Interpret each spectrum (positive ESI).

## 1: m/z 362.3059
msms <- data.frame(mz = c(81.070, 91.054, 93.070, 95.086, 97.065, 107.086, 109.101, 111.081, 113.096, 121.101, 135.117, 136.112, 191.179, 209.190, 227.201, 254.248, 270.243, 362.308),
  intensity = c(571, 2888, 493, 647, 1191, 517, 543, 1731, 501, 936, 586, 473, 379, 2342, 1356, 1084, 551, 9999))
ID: Ion formula C23H40NO2+; adduct and structure open. Estimated probability 1.00. Retention 8.1 min.
Peaks:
81.070 C6H9+
91.054 C7H7+
93.070 C7H9+
95.086 C7H11+
97.065 C6H9O+
107.086 C8H11+
109.101 C8H13+
111.081 C7H11O+
113.096 C7H13O+
121.101 C9H13+
135.117 C10H15+
136.112 C9H14N+
191.179 C14H23+
209.190 C14H25O+
227.201 C14H27O2+
254.248 C16H32NO+
270.243 C16H32NO2+ (C7H8 lost)
362.308 C23H40NO2+ (precursor)

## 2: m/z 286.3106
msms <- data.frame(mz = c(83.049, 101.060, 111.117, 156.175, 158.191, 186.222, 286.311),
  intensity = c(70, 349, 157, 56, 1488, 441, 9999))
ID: Ion formula C18H40NO+; adduct and structure open. Estimated probability 0.99. Retention 8.3 min.
Peaks:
111.117 C8H15+
158.191 C10H24N+
186.222 C12H28N+
286.311 C18H40NO+ (precursor)

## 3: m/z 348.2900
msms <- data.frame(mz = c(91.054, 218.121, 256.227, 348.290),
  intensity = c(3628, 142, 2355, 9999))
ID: Ion C22H38NO2+, likely [M]+ of C22H38NO2; structure open. Estimated probability 0.95. Retention 8.3 min.
Peaks:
91.054 C7H7+
256.227 C15H30NO2+ (C7H8 lost)
348.290 C22H38NO2+ (precursor)
Structure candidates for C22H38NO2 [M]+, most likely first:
C[N+](C)(CCCCCCCCCCCCC(=O)O)Cc1ccccc1 (in silico) 19%
not listed 81%

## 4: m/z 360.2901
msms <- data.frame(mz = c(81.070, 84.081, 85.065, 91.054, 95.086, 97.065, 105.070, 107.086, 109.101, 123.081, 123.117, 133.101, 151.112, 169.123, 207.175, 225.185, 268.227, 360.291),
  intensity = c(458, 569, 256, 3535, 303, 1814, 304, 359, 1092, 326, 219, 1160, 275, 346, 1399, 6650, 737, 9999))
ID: Ion formula C23H38NO2+; adduct and structure open. Estimated probability 0.99. Retention 8.6 min.
Peaks:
81.070 C6H9+
84.081 C5H10N+
91.054 C7H7+
95.086 C7H11+
97.065 C6H9O+
105.070 C8H9+
107.086 C8H11+
109.101 C8H13+
123.081 C8H11O+
133.101 C10H13+
151.112 C10H15O+
169.123 C10H17O2+
207.175 C14H23O+
225.185 C14H25O2+
268.227 C16H30NO2+ (C7H8 lost)
360.291 C23H38NO2+ (precursor)

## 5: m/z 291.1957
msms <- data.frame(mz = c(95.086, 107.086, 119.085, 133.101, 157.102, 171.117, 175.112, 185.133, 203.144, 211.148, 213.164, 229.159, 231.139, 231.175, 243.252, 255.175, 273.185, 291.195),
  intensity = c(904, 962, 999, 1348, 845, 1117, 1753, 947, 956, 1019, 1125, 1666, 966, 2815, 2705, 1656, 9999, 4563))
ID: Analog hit: androstanedione | CC12CCC3C(CCC4CC(=O)CCC43C)C1CCC2=O | [M+H]+ | delta +1.9793 | +O -CH2. 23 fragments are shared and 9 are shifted. So [M+H]+ of C18H26O3. The scaffold is a hypothesis. Retention 9.1 min.
Peaks:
95.086 C7H11+
107.086 C8H11+
119.085 C9H11+
133.101 C10H13+
157.102 C12H13+
171.117 C13H15+
175.112 C12H15O+
185.133 C14H17+
203.144 C14H19O+ (C4H8O2 lost)
211.148 C16H19+ (C2H8O3 lost)
213.164 C16H21+ (C2H6O3 lost)
229.159 C16H21O+ (C2H6O2 lost)
231.175 C16H23O+ (C2H4O2 lost)
255.175 C18H23O+ (2 H2O lost)
273.185 C18H25O2+ (H2O lost)
291.195 C18H27O3+ (precursor)

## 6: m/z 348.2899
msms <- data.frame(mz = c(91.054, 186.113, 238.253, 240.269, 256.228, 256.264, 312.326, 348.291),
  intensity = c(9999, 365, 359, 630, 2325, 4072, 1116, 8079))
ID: Ion formula C22H38NO2+; adduct and structure open. Estimated probability 1.00. Retention 9.3 min.
Peaks:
91.054 C7H7+
240.269 C16H34N+
256.228 C15H30NO2+ (C7H8 lost)
256.264 C16H34NO+ (C6H4O lost)
348.291 C22H38NO2+ (precursor)

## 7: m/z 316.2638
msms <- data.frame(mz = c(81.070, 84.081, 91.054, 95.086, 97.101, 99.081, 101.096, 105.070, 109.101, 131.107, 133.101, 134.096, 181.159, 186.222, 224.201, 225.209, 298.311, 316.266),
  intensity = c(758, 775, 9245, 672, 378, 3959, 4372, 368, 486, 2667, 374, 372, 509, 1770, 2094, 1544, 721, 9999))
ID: Ion formula C21H34NO+; adduct and structure open. Estimated probability 0.97. Retention 9.4 min.
Peaks:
81.070 C6H9+
84.081 C5H10N+
91.054 C7H7+
95.086 C7H11+
97.101 C7H13+
99.081 C6H11O+
101.096 C6H13O+
109.101 C8H13+
133.101 C10H13+
134.096 C9H12N+
181.159 C12H21O+
186.222 C12H28N+
224.201 C14H26NO+ (C7H8 lost)
316.266 C21H34NO+ (precursor)

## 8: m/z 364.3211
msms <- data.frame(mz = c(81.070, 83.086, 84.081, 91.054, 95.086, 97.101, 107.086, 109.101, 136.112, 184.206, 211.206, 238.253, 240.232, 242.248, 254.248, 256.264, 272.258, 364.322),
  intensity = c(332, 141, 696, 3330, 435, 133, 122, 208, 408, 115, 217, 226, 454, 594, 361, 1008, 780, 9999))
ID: Ion C23H42NO2+, likely [M]+ of C23H42NO2; structure open. Likely class: Benzene and substituted derivatives. Estimated probability 0.81. Retention 9.4 min.
Peaks:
81.070 C6H9+
83.086 C6H11+
84.081 C5H10N+
91.054 C7H7+
95.086 C7H11+
109.101 C8H13+
136.112 C9H14N+
211.206 C14H27O+
238.253 C16H32N+
240.232 C15H30NO+
242.248 C15H32NO+
254.248 C16H32NO+
256.264 C16H34NO+
272.258 C16H34NO2+ (C7H8 lost)
364.322 C23H42NO2+ (precursor)

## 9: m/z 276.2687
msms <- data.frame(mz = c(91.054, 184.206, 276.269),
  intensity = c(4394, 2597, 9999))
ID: Ion formula C19H34N+; adduct and structure open. Estimated probability 0.99. Retention 9.7 min.
Peaks:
91.054 C7H7+
184.206 C12H26N+ (C7H8 lost)
276.269 C19H34N+ (precursor)

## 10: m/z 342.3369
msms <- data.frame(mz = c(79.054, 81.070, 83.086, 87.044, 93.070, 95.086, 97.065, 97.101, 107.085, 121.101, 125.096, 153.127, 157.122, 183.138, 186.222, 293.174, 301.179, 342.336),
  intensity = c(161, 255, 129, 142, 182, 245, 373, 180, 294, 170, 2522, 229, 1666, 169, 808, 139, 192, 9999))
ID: Ion formula C21H44NO2+; adduct and structure open. Estimated probability 0.94. Retention 9.8 min.
Peaks:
79.054 C6H7+
81.070 C6H9+
83.086 C6H11+
87.044 C4H7O2+
93.070 C7H9+
95.086 C7H11+
97.065 C6H9O+
97.101 C7H13+
107.085 C8H11+
121.101 C9H13+
125.096 C8H13O+
153.127 C10H17O+
157.122 C9H17O2+
183.138 C11H19O2+
186.222 C12H28N+
342.336 C21H44NO2+ (precursor)

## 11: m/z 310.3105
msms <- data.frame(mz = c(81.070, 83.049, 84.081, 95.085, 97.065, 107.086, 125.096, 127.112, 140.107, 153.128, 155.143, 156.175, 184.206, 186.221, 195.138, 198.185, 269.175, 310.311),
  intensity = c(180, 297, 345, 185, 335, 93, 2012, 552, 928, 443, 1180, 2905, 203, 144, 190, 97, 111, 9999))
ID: Tentative composition C20H40NO+. Estimated probability 0.88. Retention 9.8 min.
Peaks:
81.070 C6H9+
83.049 C5H7O+
84.081 C5H10N+
95.085 C7H11+
97.065 C6H9O+
125.096 C8H13O+
127.112 C8H15O+
140.107 C8H14NO+
153.128 C10H17O+
155.143 C10H19O+
156.175 C10H22N+
184.206 C12H26N+
186.221 C12H28N+
310.311 C20H40NO+ (precursor)

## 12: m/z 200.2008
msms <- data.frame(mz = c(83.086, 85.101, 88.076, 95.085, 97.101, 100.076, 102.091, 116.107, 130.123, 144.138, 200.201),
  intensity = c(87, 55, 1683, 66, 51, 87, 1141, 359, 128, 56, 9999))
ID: Ion formula C12H26NO+; adduct and structure open. Likely class: Fatty Acyls. Estimated probability 1.00. Retention 10.1 min.
Peaks:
83.086 C6H11+
88.076 C4H10NO+
100.076 C5H10NO+
102.091 C5H12NO+ (C7H14 lost)
116.107 C6H14NO+ (C6H12 lost)
130.123 C7H16NO+ (C5H10 lost)
200.201 C12H26NO+ (precursor)

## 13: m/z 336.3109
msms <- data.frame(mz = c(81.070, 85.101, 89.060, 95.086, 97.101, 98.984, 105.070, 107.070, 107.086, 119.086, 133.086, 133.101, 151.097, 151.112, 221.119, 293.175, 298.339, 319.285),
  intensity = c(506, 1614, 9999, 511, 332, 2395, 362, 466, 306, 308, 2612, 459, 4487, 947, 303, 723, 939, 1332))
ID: [M+NH4]+ of C18H38O4: Triethylene Glycol Monododecyl Ether, CCCCCCCCCCCCOCCOCCOCCO, or an isomer much like it. Estimated probability 0.91. Retention 10.5 min.
Peaks:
81.070 C6H9+
85.101 C6H13+
95.086 C7H11+
107.070 C4H11O3+
133.101 C10H13+
151.097 C6H15O4+
151.112 C10H15O+
319.285 C18H39O4+ (NH3 lost)
Structure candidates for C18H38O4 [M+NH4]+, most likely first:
Triethylene Glycol Monododecyl Ether, CCCCCCCCCCCCOCCOCCOCCO 50%
2-[2-[2-(3-methylundecoxy)ethoxy]ethoxy]ethanol, CCCCCCCCC(C)CCOCCOCCOCCO 3%
not listed 47%

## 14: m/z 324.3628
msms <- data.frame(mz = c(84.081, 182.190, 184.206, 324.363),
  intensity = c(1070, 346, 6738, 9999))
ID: Ion formula C22H46N+; adduct and structure open. Estimated probability 1.00. Retention 10.5 min.
Peaks:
84.081 C5H10N+
182.190 C12H24N+
184.206 C12H26N+
324.363 C22H46N+ (precursor)

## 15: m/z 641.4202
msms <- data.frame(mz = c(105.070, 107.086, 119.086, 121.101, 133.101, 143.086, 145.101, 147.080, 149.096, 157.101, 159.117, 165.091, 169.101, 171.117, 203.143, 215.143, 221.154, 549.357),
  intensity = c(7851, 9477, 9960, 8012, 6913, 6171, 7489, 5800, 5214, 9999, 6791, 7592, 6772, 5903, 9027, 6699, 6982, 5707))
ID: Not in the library, but it fragments like Fucoxanthin (CC(=O)OC1CC(C)(C)C(=C=CC(C)=CC=CC(C)=CC=CC=C(C)C=CC=C(C)C(=O)CC23OC2(C)CC(O)CC3(C)C)C(C)(O)C1) offset by -18.0106 = -H2O. 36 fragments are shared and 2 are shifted. That gives C42H57O5+. The link is tentative. Retention 10.6 min.
Peaks:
105.070 C8H9+
107.086 C8H11+
119.086 C9H11+
121.101 C9H13+
133.101 C10H13+
143.086 C11H11+
145.101 C11H13+
147.080 C10H11O+
149.096 C10H13O+
157.101 C12H13+
159.117 C12H15+
169.101 C13H13+
171.117 C13H15+
215.143 C15H19O+

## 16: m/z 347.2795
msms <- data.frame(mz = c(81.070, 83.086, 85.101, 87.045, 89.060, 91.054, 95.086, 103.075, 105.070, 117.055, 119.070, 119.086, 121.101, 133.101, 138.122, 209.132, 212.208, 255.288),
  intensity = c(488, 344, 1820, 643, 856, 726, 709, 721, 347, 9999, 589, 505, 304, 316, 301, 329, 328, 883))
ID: Ion C19H39O5+, likely [M+H]+ of C19H38O5; structure open. Estimated probability 0.93. Retention 11.2 min.
Peaks:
81.070 C6H9+
85.101 C6H13+
87.045 C4H7O2+
91.054 C7H7+
95.086 C7H11+
103.075 C5H11O2+
117.055 C5H9O3+
119.070 C5H11O3+
119.086 C9H11+
Structure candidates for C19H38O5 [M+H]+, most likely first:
methyl 2-[2-(2-dodecoxyethoxy)ethoxy]acetate, CCCCCCCCCCCCOCCOCCOCC(=O)OC 39%
dodecyl 2-[2-(2-methoxyethoxy)ethoxy]acetate, CCCCCCCCCCCCOC(=O)COCCOCCOC 4%
not listed 57%

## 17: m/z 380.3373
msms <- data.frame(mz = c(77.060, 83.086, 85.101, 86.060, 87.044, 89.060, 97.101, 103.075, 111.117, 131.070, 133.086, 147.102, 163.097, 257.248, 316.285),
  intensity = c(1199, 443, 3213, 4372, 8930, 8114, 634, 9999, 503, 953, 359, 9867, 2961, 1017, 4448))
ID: Ion formula C20H46NO5+; adduct and structure open. Estimated probability 0.98. Retention 11.4 min.
Peaks:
77.060 C3H9O2+
83.086 C6H11+
85.101 C6H13+
87.044 C4H7O2+
97.101 C7H13+
103.075 C5H11O2+
111.117 C8H15+
131.070 C6H11O3+
147.102 C7H15O3+
163.097 C7H15O4+
316.285 C18H38NO3+ (C2H8O2 lost)

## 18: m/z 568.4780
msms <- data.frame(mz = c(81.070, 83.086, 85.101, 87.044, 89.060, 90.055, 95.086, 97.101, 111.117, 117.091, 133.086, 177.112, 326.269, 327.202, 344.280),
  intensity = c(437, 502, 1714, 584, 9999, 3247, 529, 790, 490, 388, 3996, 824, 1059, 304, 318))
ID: Ion formula C30H66NO8+; adduct and structure open. Estimated probability 1.00. Retention 11.9 min.
Peaks:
81.070 C6H9+
83.086 C6H11+
85.101 C6H13+
87.044 C4H7O2+
95.086 C7H11+
97.101 C7H13+
111.117 C8H15+

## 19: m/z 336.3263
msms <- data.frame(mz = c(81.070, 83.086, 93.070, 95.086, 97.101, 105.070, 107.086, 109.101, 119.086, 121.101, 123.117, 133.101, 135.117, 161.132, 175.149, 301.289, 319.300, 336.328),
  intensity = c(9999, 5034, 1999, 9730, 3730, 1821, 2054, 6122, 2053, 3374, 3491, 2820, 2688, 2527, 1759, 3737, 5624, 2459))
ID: Ion formula C22H42NO+; adduct and structure open. Estimated probability 0.99. Retention 12.0 min.
Peaks:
81.070 C6H9+
83.086 C6H11+
93.070 C7H9+
95.086 C7H11+
97.101 C7H13+
105.070 C8H9+
107.086 C8H11+
109.101 C8H13+
119.086 C9H11+
121.101 C9H13+
123.117 C9H15+
133.101 C10H13+
135.117 C10H15+
161.132 C12H17+
175.149 C13H19+
301.289 C22H37+ (H2O + NH3 lost)
319.300 C22H39O+ (NH3 lost)
336.328 C22H42NO+ (precursor)

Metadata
Source given for the study: environmental samples
Instrument: Q Exactive
Sample: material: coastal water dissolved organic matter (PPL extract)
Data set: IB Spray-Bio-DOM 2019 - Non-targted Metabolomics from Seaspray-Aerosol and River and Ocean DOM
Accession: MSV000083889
